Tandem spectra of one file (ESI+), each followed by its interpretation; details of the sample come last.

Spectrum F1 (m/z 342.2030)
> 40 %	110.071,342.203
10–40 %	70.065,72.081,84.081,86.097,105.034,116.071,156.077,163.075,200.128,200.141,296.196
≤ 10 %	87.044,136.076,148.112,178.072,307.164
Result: Ion formula probably C16H28N3O5+. (p = 0.76). RT 1.5 min.
Fragment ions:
- m/z 70.065 C4H8N+
- m/z 72.081 C4H10N+
- m/z 84.081 C5H10N+
- m/z 86.097 C5H12N+
- m/z 87.044 C4H7O2+
- m/z 105.034 C7H5O+
- m/z 110.071 C5H8N3+
- m/z 116.071 C5H10NO2+
- m/z 136.076 C8H10NO+
- m/z 148.112 C10H14N+ loss of C6H14N2O5
- m/z 156.077 C6H10N3O2+ loss of C10H18O3
- m/z 163.075 C10H11O2+ loss of C6H17N3O3
- m/z 178.072 C6H12NO5+ loss of C10H16N2
- m/z 200.128 C10H18NO3+ loss of C6H10N2O2
- m/z 296.196 C15H26N3O3+ loss of CH2O2
- m/z 307.164 C16H23N2O4+ loss of H2O + NH3
- m/z 342.203 precursor

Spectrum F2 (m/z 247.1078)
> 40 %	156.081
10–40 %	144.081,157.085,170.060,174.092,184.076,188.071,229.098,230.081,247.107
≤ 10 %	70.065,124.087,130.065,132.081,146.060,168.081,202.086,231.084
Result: Ion formula C13H15N2O3+; adduct and structure open. (p = 1.00). RT 1.5 min.
Fragment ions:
- m/z 70.065 C4H8N+ loss of C9H7NO3
- m/z 130.065 C9H8N+ loss of C4H7NO3
- m/z 132.081 C9H10N+ loss of C4H5NO3
- m/z 144.081 C10H10N+ loss of C3H5NO3
- m/z 146.060 C9H8NO+ loss of C4H7NO2
- m/z 156.081 C11H10N+ loss of C2H5NO3
- m/z 168.081 C12H10N+ loss of CH5NO3
- m/z 170.060 C11H8NO+ loss of C2H7NO2
- m/z 174.092 C11H12NO+ loss of C2H3NO2
- m/z 184.076 C12H10NO+ loss of CH5NO2
- m/z 188.071 C11H10NO2+ loss of C2H5NO
- m/z 202.086 C12H12NO2+ loss of CH3NO
- m/z 229.098 C13H13N2O2+ loss of H2O
- m/z 230.081 C13H12NO3+ loss of NH3
- m/z 247.107 precursor

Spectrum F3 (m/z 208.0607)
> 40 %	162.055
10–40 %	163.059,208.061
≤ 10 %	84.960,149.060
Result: Ion C10H10NO4+, likely [M+H]+ of C10H9NO4; structure open. (p = 0.92). RT 1.6 min.
Fragment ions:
- m/z 149.060 C9H9O2+ loss of CHNO2
- m/z 162.055 C9H8NO2+ loss of CH2O2
- m/z 208.061 precursor

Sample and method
Organism: Mus musculus
Acquired on: Q Exactive
Material: feces
Method: C18 UHPLC, Q Exactive, positive mode
Strain: C57BL/6N
Title: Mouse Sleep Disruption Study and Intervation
Tags: Sleep Disruption
Repository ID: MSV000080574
